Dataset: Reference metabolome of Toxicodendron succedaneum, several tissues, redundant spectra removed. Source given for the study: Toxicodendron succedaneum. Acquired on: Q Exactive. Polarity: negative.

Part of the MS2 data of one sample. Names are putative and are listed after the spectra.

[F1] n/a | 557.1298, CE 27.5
    m/z 59.0138 intensiteit 143 = C2H3O2-
    m/z 61.9883 intensiteit 168
    m/z 91.0190 intensiteit 207
    m/z 107.0139 intensiteit 141
    m/z 108.0218 intensiteit 276 = C6H4O2-•
    m/z 109.0295 intensiteit 222 = C6H5O2-
    m/z 123.0087 intensiteit 269
    m/z 125.0245 intensiteit 685 = C6H5O3-
    m/z 135.0090 intensiteit 201
    m/z 137.0245 intensiteit 199 = C7H5O3-
    m/z 151.0034 intensiteit 144
    m/z 152.0115 intensiteit 275 = C7H4O4-•
    m/z 153.0194 intensiteit 174 = C7H5O4-
    m/z 169.0142 intensiteit 899 = C7H5O5-
    m/z 193.9857 intensiteit 306
    m/z 194.9933 intensiteit 397
    m/z 243.0661 intensiteit 999 = C14H11O4-
    m/z 313.0565 intensiteit 765 = C13H13O9-
    m/z 405.1198 intensiteit 186 = C20H21O9-
    m/z 449.0727 intensiteit 996 = C20H17O12-
    m/z 466.0747 intensiteit 260 = C20H18O13-•
    m/z 557.1299 intensiteit 939 = C27H25O13- (precursor)
[F2] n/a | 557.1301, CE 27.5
    m/z 59.0138 intensiteit 151 = C2H3O2-
    m/z 61.9883 intensiteit 313
    m/z 69.0345 intensiteit 57 = C4H5O-
    m/z 71.0138 intensiteit 84 = C3H3O2-
    m/z 107.0139 intensiteit 136
    m/z 108.0218 intensiteit 118 = C6H4O2-•
    m/z 123.0089 intensiteit 176
    m/z 125.0245 intensiteit 455 = C6H5O3-
    m/z 135.0088 intensiteit 56
    m/z 139.0038 intensiteit 78
    m/z 140.0118 intensiteit 62 = C6H4O4-•
    m/z 151.0038 intensiteit 97
    m/z 152.0115 intensiteit 179 = C7H4O4-•
    m/z 168.0063 intensiteit 181 = C7H4O5-•
    m/z 169.0143 intensiteit 558 = C7H5O5-
    m/z 193.9857 intensiteit 369
    m/z 194.9935 intensiteit 79
    m/z 313.0564 intensiteit 186 = C13H13O9-
    m/z 422.0849 intensiteit 95 = C19H18O11-•
    m/z 449.0723 intensiteit 376 = C20H17O12-
    m/z 466.0752 intensiteit 355 = C20H18O13-•
    m/z 557.1297 intensiteit 999 = C27H25O13- (precursor)
[F3] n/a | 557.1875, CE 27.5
    m/z 59.0138 intensiteit 75 = C2H3O2-
    m/z 107.0137 intensiteit 40
    m/z 125.0244 intensiteit 258 = C6H5O3-
    m/z 140.0117 intensiteit 40
    m/z 168.0063 intensiteit 145 = C7H4O5-•
    m/z 169.0142 intensiteit 392 = C7H5O5-
    m/z 181.1234 intensiteit 74 = C11H17O2-
    m/z 211.0247 intensiteit 700 = C9H7O6-
    m/z 225.1131 intensiteit 159 = C12H17O4-
    m/z 271.0457 intensiteit 999 = C11H11O8-
    m/z 272.0491 intensiteit 44
    m/z 331.0670 intensiteit 227 = C13H15O10-
    m/z 405.1758 intensiteit 113
    m/z 557.1871 intensiteit 674 = C25H33O14- (precursor)
[F4] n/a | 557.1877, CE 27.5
    m/z 59.0138 intensiteit 310 = C2H3O2-
    m/z 107.0140 intensiteit 130
    m/z 123.0089 intensiteit 89
    m/z 125.0245 intensiteit 685 = C6H5O3-
    m/z 139.1129 intensiteit 183 = C9H15O-
    m/z 151.0036 intensiteit 45
    m/z 169.0143 intensiteit 999 = C7H5O5-
    m/z 181.1235 intensiteit 111 = C11H17O2-
    m/z 183.1025 intensiteit 239 = C10H15O3-
    m/z 199.1342 intensiteit 43 = C11H19O3-
    m/z 211.0241 intensiteit 53
    m/z 225.1135 intensiteit 128 = C12H17O4-
    m/z 243.1236 intensiteit 752 = C12H19O5-
    m/z 285.1343 intensiteit 231 = C14H21O6-
    m/z 315.1442 intensiteit 74
    m/z 345.1553 intensiteit 283 = C16H25O8-
    m/z 405.1761 intensiteit 607 = C18H29O10-
    m/z 557.1860 intensiteit 590 = C25H33O14- (precursor)
[F5] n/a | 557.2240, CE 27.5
    m/z 59.0138 intensiteit 213 = C2H3O2-
    m/z 61.9882 intensiteit 30
    m/z 71.0138 intensiteit 173 = C3H3O2-
    m/z 85.0297 intensiteit 23 = C4H5O2-
    m/z 89.0244 intensiteit 122 = C3H5O3-
    m/z 101.0244 intensiteit 77 = C4H5O3-
    m/z 107.0139 intensiteit 46
    m/z 113.0244 intensiteit 47 = C5H5O3-
    m/z 119.0349 intensiteit 44 = C4H7O4-
    m/z 123.0089 intensiteit 70
    m/z 125.0244 intensiteit 168 = C6H5O3-
    m/z 139.0038 intensiteit 28
    m/z 140.0119 intensiteit 25 = C6H4O4-•
    m/z 151.0035 intensiteit 36
    m/z 168.0063 intensiteit 44 = C7H4O5-•
    m/z 169.0142 intensiteit 206 = C7H5O5-
    m/z 199.1342 intensiteit 35 = C11H19O3-
    m/z 211.0248 intensiteit 117 = C9H7O6-
    m/z 271.0460 intensiteit 107 = C11H11O8-
    m/z 405.2129 intensiteit 87 = C19H33O9-
    m/z 539.2120 intensiteit 32
    m/z 557.2233 intensiteit 999 = C26H37O13- (precursor)
[F6] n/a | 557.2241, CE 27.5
    m/z 59.0138 intensiteit 190 = C2H3O2-
    m/z 61.9883 intensiteit 77
    m/z 71.0138 intensiteit 124 = C3H3O2-
    m/z 85.0296 intensiteit 41 = C4H5O2-
    m/z 89.0245 intensiteit 94 = C3H5O3-
    m/z 99.0088 intensiteit 33 = C4H3O3-
    m/z 101.0244 intensiteit 107 = C4H5O3-
    m/z 107.0137 intensiteit 39
    m/z 113.0246 intensiteit 53 = C5H5O3-
    m/z 119.0350 intensiteit 41 = C4H7O4-
    m/z 123.0090 intensiteit 82
    m/z 125.0245 intensiteit 209 = C6H5O3-
    m/z 139.0036 intensiteit 33
    m/z 151.0036 intensiteit 48
    m/z 155.1443 intensiteit 42 = C10H19O-
    m/z 169.0142 intensiteit 226 = C7H5O5-
    m/z 199.1339 intensiteit 112 = C11H19O3-
    m/z 211.0245 intensiteit 32 = C9H7O6-
    m/z 225.1492 intensiteit 50 = C13H21O3-
    m/z 271.0458 intensiteit 33 = C11H11O8-
    m/z 405.2126 intensiteit 225 = C19H33O9-
    m/z 557.2229 intensiteit 999 = C26H37O13- (precursor)
[F7] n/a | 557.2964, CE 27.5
    m/z 61.9883 intensiteit 45
    m/z 69.0346 intensiteit 67 = C4H5O-
    m/z 83.0502 intensiteit 67 = C5H7O-
    m/z 125.0971 intensiteit 41 = C8H13O-
    m/z 151.1131 intensiteit 54 = C10H15O-
    m/z 161.0971 intensiteit 72 = C11H13O-
    m/z 163.1129 intensiteit 51 = C11H15O-
    m/z 179.1078 intensiteit 241 = C11H15O2-
    m/z 197.1183 intensiteit 771 = C11H17O3-
    m/z 209.1182 intensiteit 637 = C12H17O3-
    m/z 227.1291 intensiteit 90 = C12H19O4-
    m/z 241.1080 intensiteit 120 = C12H17O5-
    m/z 297.1336 intensiteit 49
    m/z 315.1448 intensiteit 136 = C15H23O7-
    m/z 525.2703 intensiteit 999 = C27H41O10- (CH4O lost)
    m/z 526.2746 intensiteit 103
    m/z 557.2993 intensiteit 43 = C28H45O11- (precursor)
[F8] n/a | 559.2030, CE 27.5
    m/z 59.0138 intensiteit 85 = C2H3O2-
    m/z 121.0296 intensiteit 999 = C7H5O2-
[F9] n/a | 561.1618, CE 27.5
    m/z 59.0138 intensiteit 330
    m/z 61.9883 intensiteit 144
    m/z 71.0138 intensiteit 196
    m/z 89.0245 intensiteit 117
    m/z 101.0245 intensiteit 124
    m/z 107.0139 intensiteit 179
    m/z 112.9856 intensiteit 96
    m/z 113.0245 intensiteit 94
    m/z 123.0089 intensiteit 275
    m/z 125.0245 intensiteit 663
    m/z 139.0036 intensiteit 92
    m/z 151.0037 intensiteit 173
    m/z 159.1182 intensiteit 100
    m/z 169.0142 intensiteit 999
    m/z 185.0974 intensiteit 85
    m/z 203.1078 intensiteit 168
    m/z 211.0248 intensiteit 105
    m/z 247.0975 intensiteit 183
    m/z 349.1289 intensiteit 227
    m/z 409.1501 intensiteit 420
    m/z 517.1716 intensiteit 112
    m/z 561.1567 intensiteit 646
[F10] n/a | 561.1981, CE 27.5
    m/z 59.0139 intensiteit 84 = C2H3O2-
    m/z 61.9883 intensiteit 98
    m/z 71.0138 intensiteit 70 = C3H3O2-
    m/z 85.0295 intensiteit 45 = C4H5O2-
    m/z 101.0245 intensiteit 57 = C4H5O3-
    m/z 108.0218 intensiteit 400 = C6H4O2-•
    m/z 109.0296 intensiteit 286 = C6H5O2-
    m/z 115.9209 intensiteit 55
    m/z 116.9286 intensiteit 173
    m/z 125.0244 intensiteit 38 = C6H5O3-
    m/z 152.0116 intensiteit 518 = C7H4O4-•
    m/z 153.0194 intensiteit 162 = C7H5O4-
    m/z 169.0145 intensiteit 48 = C7H5O5-
    m/z 193.0499 intensiteit 37
    m/z 255.0298 intensiteit 52
    m/z 271.0243 intensiteit 59
    m/z 300.0267 intensiteit 104
    m/z 301.0351 intensiteit 56 = C15H9O7-
    m/z 315.0717 intensiteit 81 = C13H15O9-
    m/z 415.1242 intensiteit 71 = C18H23O11-
    m/z 463.0884 intensiteit 92 = C21H19O12- (C7H14 lost)
    m/z 561.1996 intensiteit 999 = C28H33O12- (precursor)
[F11] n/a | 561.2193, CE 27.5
    m/z 59.0138 intensiteit 182 = C2H3O2-
    m/z 61.9884 intensiteit 85
    m/z 71.0139 intensiteit 67 = C3H3O2-
    m/z 89.0244 intensiteit 46 = C3H5O3-
    m/z 101.0245 intensiteit 47 = C4H5O3-
    m/z 121.0296 intensiteit 999 = C7H5O2-
    m/z 125.0245 intensiteit 69 = C6H5O3-
    m/z 137.0247 intensiteit 65 = C7H5O3-
    m/z 169.0143 intensiteit 70 = C7H5O5-
    m/z 561.2189 intensiteit 138 = C25H37O14- (precursor)
[F12] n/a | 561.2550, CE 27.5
    m/z 59.0138 intensiteit 999 = C2H3O2-
    m/z 71.0138 intensiteit 591 = C3H3O2-
    m/z 73.0294 intensiteit 66 = C3H5O2-
    m/z 80.9650 intensiteit 40
    m/z 85.0295 intensiteit 102 = C4H5O2-
    m/z 89.0245 intensiteit 999 = C3H5O3-
    m/z 96.9602 intensiteit 193
    m/z 99.0088 intensiteit 72 = C4H3O3-
    m/z 101.0245 intensiteit 450 = C4H5O3-
    m/z 113.0245 intensiteit 104 = C5H5O3-
    m/z 119.0348 intensiteit 81 = C4H7O4-
    m/z 125.0247 intensiteit 62 = C6H5O3-
    m/z 129.0193 intensiteit 41 = C5H5O4-
    m/z 131.0350 intensiteit 647 = C5H7O4-
    m/z 149.0455 intensiteit 934 = C5H9O5-
    m/z 169.0136 intensiteit 46 = C7H5O5-
    m/z 191.0561 intensiteit 450 = C7H11O6-
    m/z 221.0674 intensiteit 52 = C8H13O7-
[F13] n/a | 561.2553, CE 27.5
    m/z 59.0138 intensiteit 999 = C2H3O2-
    m/z 61.9883 intensiteit 366
    m/z 71.0138 intensiteit 595 = C3H3O2-
    m/z 73.0295 intensiteit 146 = C3H5O2-
    m/z 85.0298 intensiteit 133 = C4H5O2-
    m/z 89.0244 intensiteit 953 = C3H5O3-
    m/z 99.0090 intensiteit 210 = C4H3O3-
    m/z 101.0245 intensiteit 490 = C4H5O3-
    m/z 113.0248 intensiteit 147 = C5H5O3-
    m/z 119.0352 intensiteit 105 = C4H7O4-
    m/z 125.0245 intensiteit 210 = C6H5O3-
    m/z 131.0351 intensiteit 165 = C5H7O4-
    m/z 149.0456 intensiteit 615 = C5H9O5-
    m/z 161.0454 intensiteit 83 = C6H9O5-
    m/z 169.0144 intensiteit 262 = C7H5O5-
    m/z 171.1025 intensiteit 84 = C9H15O3-
    m/z 191.0562 intensiteit 148 = C7H11O6-
    m/z 193.0501 intensiteit 97 = C10H9O4-
    m/z 193.0659 intensiteit 430 = C14H9O-
    m/z 206.9983 intensiteit 286
    m/z 325.2015 intensiteit 144
    m/z 501.3044 intensiteit 92
[F14] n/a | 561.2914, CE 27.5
    m/z 57.0343 intensiteit 119 = C3H5O-
    m/z 59.0138 intensiteit 668 = C2H3O2-
    m/z 61.9883 intensiteit 313
    m/z 71.0138 intensiteit 350 = C3H3O2-
    m/z 83.0137 intensiteit 136 = C4H3O2-
    m/z 85.0295 intensiteit 128 = C4H5O2-
    m/z 89.0243 intensiteit 255 = C3H5O3-
    m/z 97.0659 intensiteit 129 = C6H9O-
    m/z 101.0246 intensiteit 341 = C4H5O3-
    m/z 113.0245 intensiteit 146 = C5H5O3-
    m/z 125.0975 intensiteit 295 = C8H13O-
    m/z 163.1124 intensiteit 189 = C11H15O-
    m/z 171.1028 intensiteit 225 = C9H15O3-
    m/z 185.1187 intensiteit 244 = C10H17O3-
    m/z 191.1438 intensiteit 193 = C13H19O-
    m/z 207.1028 intensiteit 134 = C12H15O3-
    m/z 209.1187 intensiteit 630 = C12H17O3-
    m/z 227.1283 intensiteit 122 = C12H19O4-
    m/z 245.1906 intensiteit 407 = C17H25O-
    m/z 253.0927 intensiteit 360 = C9H17O8-
    m/z 289.1809 intensiteit 999 = C18H25O3-
    m/z 307.1910 intensiteit 478 = C18H27O4-
[F15] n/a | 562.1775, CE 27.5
    m/z 59.0138 intensiteit 40 = C2H3O2-
    m/z 61.9884 intensiteit 75
    m/z 123.0090 intensiteit 94
    m/z 125.0244 intensiteit 131 = C6H5O3-
    m/z 151.0041 intensiteit 78
    m/z 169.0141 intensiteit 205 = C7H5O5-
    m/z 271.0455 intensiteit 48 = C11H11O8-
    m/z 499.1822 intensiteit 999
    m/z 500.1876 intensiteit 93
[F16] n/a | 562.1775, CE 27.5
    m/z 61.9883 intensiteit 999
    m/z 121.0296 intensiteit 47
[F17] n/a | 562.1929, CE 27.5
    m/z 74.0247 intensiteit 182 = C2H4NO2-
    m/z 109.0295 intensiteit 67 = C6H5O2-
    m/z 119.0502 intensiteit 229 = C8H7O-
    m/z 125.0244 intensiteit 90 = C6H5O3-
    m/z 161.0242 intensiteit 65 = C9H5O3-
    m/z 163.0400 intensiteit 98 = C9H7O3-
    m/z 169.0146 intensiteit 81 = C7H5O5-
    m/z 174.0923 intensiteit 143 = C11H12NO-
    m/z 175.0764 intensiteit 171 = C11H11O2-
    m/z 180.0667 intensiteit 446 = C9H10NO3-
    m/z 192.1030 intensiteit 184 = C11H14NO2-
    m/z 232.0978 intensiteit 47 = C13H14NO3-
    m/z 250.1080 intensiteit 51 = C13H16NO4-
    m/z 289.0714 intensiteit 118 = C15H13O6-
    m/z 290.0747 intensiteit 108
    m/z 312.1603 intensiteit 73 = C19H22NO3-
    m/z 356.1499 intensiteit 156 = C20H22NO5-
    m/z 400.1399 intensiteit 999 = C21H22NO7-
    m/z 401.1438 intensiteit 84
    m/z 562.1998 intensiteit 159 = C27H32NO12- (precursor)
[F18] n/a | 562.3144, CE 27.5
    m/z 78.9591 intensiteit 81 = O3P-
    m/z 199.1340 intensiteit 203 = C11H19O3-
    m/z 279.1967 intensiteit 43 = C17H27O3-
    m/z 347.2587 intensiteit 58 = C22H35O3-
    m/z 365.2695 intensiteit 999 = C22H37O4-
    m/z 366.2729 intensiteit 75
    m/z 562.3150 intensiteit 189 = C27H49NO9P- (precursor)
[F19] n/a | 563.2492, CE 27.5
    m/z 59.0138 intensiteit 522 = C2H3O2-
    m/z 61.9883 intensiteit 350
    m/z 71.0138 intensiteit 178 = C3H3O2-
    m/z 73.0296 intensiteit 39 = C3H5O2-
    m/z 85.0296 intensiteit 86 = C4H5O2-
    m/z 89.0244 intensiteit 73 = C3H5O3-
    m/z 101.0244 intensiteit 101 = C4H5O3-
    m/z 113.0245 intensiteit 81 = C5H5O3-
    m/z 125.0246 intensiteit 98 = C6H5O3-
    m/z 132.0217 intensiteit 206
    m/z 134.0374 intensiteit 259 = C8H6O2-•
    m/z 149.0612 intensiteit 39 = C9H9O2-
    m/z 153.0925 intensiteit 49 = C9H13O2-
    m/z 160.0166 intensiteit 834
    m/z 169.0147 intensiteit 109 = C7H5O5-
    m/z 175.0400 intensiteit 963 = C10H7O3-
    m/z 193.0506 intensiteit 395 = C10H9O4-
    m/z 359.2811 intensiteit 43
    m/z 501.1965 intensiteit 84
    m/z 503.3221 intensiteit 367
    m/z 521.3337 intensiteit 152
    m/z 563.2512 intensiteit 999 = C29H39O11- (precursor)
[F20] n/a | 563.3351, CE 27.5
    m/z 78.9590 intensiteit 720 = O3P-
    m/z 96.9697 intensiteit 59 = H2O4P-
    m/z 152.9958 intensiteit 603 = C3H6O5P-
    m/z 157.0868 intensiteit 64 = C8H13O3-
    m/z 171.1026 intensiteit 341 = C9H15O3-
    m/z 255.2327 intensiteit 999 = C16H31O2-
    m/z 256.2371 intensiteit 46
    m/z 307.0947 intensiteit 87
    m/z 391.2254 intensiteit 259 = C19H36O6P-
    m/z 409.2360 intensiteit 141 = C19H38O7P-
    m/z 563.3320 intensiteit 116 = C28H52O9P- (precursor)
[F21] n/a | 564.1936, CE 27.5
    m/z 59.0138 intensiteit 170 = C2H3O2-
    m/z 61.9883 intensiteit 286
    m/z 71.0138 intensiteit 93 = C3H3O2-
    m/z 85.0295 intensiteit 43 = C4H5O2-
    m/z 89.0245 intensiteit 61 = C3H5O3-
    m/z 101.0243 intensiteit 70 = C4H5O3-
    m/z 107.0138 intensiteit 63
    m/z 113.0242 intensiteit 46 = C5H5O3-
    m/z 123.0089 intensiteit 153
    m/z 125.0245 intensiteit 298 = C6H5O3-
    m/z 139.0040 intensiteit 65
    m/z 140.0114 intensiteit 44
    m/z 151.0037 intensiteit 125
    m/z 168.0065 intensiteit 90
    m/z 169.0142 intensiteit 385 = C7H5O5-
    m/z 211.0249 intensiteit 145 = C9H7O6-
    m/z 271.0459 intensiteit 170 = C11H11O8-
    m/z 313.0564 intensiteit 40 = C13H13O9-
    m/z 501.1978 intensiteit 999
    m/z 502.2021 intensiteit 105
[F22] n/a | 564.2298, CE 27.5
    m/z 59.0138 intensiteit 68 = C2H3O2-
    m/z 61.9883 intensiteit 999
[F23] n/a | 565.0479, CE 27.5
    m/z 78.9590 intensiteit 999 = O3P-
    m/z 96.9696 intensiteit 368 = H2O4P-
    m/z 111.0201 intensiteit 76 = C4H3N2O2-
    m/z 158.9253 intensiteit 144
    m/z 211.0014 intensiteit 43 = C5H8O7P-
    m/z 241.0118 intensiteit 91 = C6H10O8P-
    m/z 272.9568 intensiteit 52
    m/z 323.0284 intensiteit 658 = C9H12N2O9P-
    m/z 384.9842 intensiteit 42 = C9H11N2O11P2-
    m/z 565.0475 intensiteit 213 = C15H23N2O17P2- (precursor)
[F24] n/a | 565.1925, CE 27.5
    m/z 59.0143 intensiteit 72 = C2H3O2-
    m/z 61.9883 intensiteit 171
    m/z 71.0138 intensiteit 44 = C3H3O2-
    m/z 125.0247 intensiteit 74 = C6H5O3-
    m/z 138.0323 intensiteit 561 = C7H6O3-•
    m/z 153.0558 intensiteit 999 = C8H9O3-
    m/z 169.0143 intensiteit 86 = C7H5O5-
    m/z 197.0454 intensiteit 60 = C9H9O5-
    m/z 271.0454 intensiteit 43 = C11H11O8-
    m/z 359.0980 intensiteit 112 = C15H19O10-
    m/z 521.2002 intensiteit 46
    m/z 565.1880 intensiteit 202 = C27H33O13- (precursor)
[F25] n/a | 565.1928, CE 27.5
    m/z 59.0138 intensiteit 188 = C2H3O2-
    m/z 61.9883 intensiteit 515
    m/z 71.0138 intensiteit 141 = C3H3O2-
    m/z 101.0243 intensiteit 96 = C4H5O3-
    m/z 108.0217 intensiteit 100 = C6H4O2-•
    m/z 123.0089 intensiteit 134
    m/z 125.0245 intensiteit 343 = C6H5O3-
    m/z 138.0323 intensiteit 622 = C7H6O3-•
    m/z 153.0558 intensiteit 999 = C8H9O3-
    m/z 165.0920 intensiteit 210 = C10H13O2-
    m/z 169.0142 intensiteit 486 = C7H5O5-
    m/z 191.0714 intensiteit 133 = C11H11O3-
    m/z 197.0457 intensiteit 79 = C9H9O5-
    m/z 209.0819 intensiteit 530 = C11H13O4-
    m/z 211.0250 intensiteit 76 = C9H7O6-
    m/z 251.1290 intensiteit 140 = C14H19O4-
    m/z 271.0458 intensiteit 97 = C11H11O8-
    m/z 353.1599 intensiteit 83
    m/z 359.0988 intensiteit 130 = C15H19O10-
    m/z 413.1809 intensiteit 112
    m/z 505.3346 intensiteit 90
    m/z 565.1982 intensiteit 289 = C27H33O13- (precursor)

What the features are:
F1 (557.1298): Ion formula C27H25O13-; adduct and structure open. Estimated probability 1.00.
F2 (557.1301): Ion formula C27H25O13-; adduct and structure open.
F3 (557.1875): Likely formula C25H34O14 ([M-H]-, ion C25H33O14-).
F4 (557.1877): Ion formula C25H33O14-; adduct and structure open. Estimated probability 0.99.
F5 (557.2240): Ion formula C26H37O13-; adduct and structure open.
F6 (557.2241): Ion formula C26H37O13-; adduct and structure open. Estimated probability 0.99.
F7 (557.2964): Ion formula C28H45O11-; adduct and structure open. Estimated probability 0.97.
F8 (559.2030): Ion formula C25H35O14-; adduct and structure open. Estimated probability 0.94.
F9 (561.1618): No confident match or formula.
F10 (561.1981): Ion formula C28H33O12-; adduct and structure open. Estimated probability 0.94.
F11 (561.2193): Tentative composition C25H37O14-. Estimated probability 0.65.
F12 (561.2550): Ion formula C26H41O13-; adduct and structure open. Estimated probability 0.99.
F13 (561.2553): Ion formula C26H41O13-; adduct and structure open.
F14 (561.2914): Ion formula C27H45O12-; adduct and structure open. Estimated probability 0.97.
F15 (562.1775): Precursor ion composition C23H32NO15-; no structure assigned.
F16 (562.1775): Unknown.
F17 (562.1929): Tentative composition C27H32NO12-. Estimated probability 0.59.
F18 (562.3144): Likely formula C27H50NO9P ([M-H]-, ion C27H49NO9P-). Likely class: Glycerophospholipids.
F19 (563.2492): Ion formula C29H39O11-; adduct and structure open.
F20 (563.3351): Ion formula C28H52O9P-; adduct and structure open.
F21 (564.1936): Formula only (level 4): ion C23H34NO15-; adduct uncertain.
F22 (564.2298): Formula only (level 4): ion C24H38NO14-; adduct uncertain.
F23 (565.0479): Uridine diphosphate glucose, C15H24N2O17P2, [M-H]-, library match (level 2). SMILES O=c1ccn(C2OC(COP(=O)(O)OP(=O)(O)OC3OC(CO)C(O)C(O)C3O)C(O)C2O)c(=O)[nH]1 Stereochemistry is not determined.
F24 (565.1925): Ion formula C27H33O13-; adduct and structure open.
F25 (565.1928): Ion formula C27H33O13-; adduct and structure open.
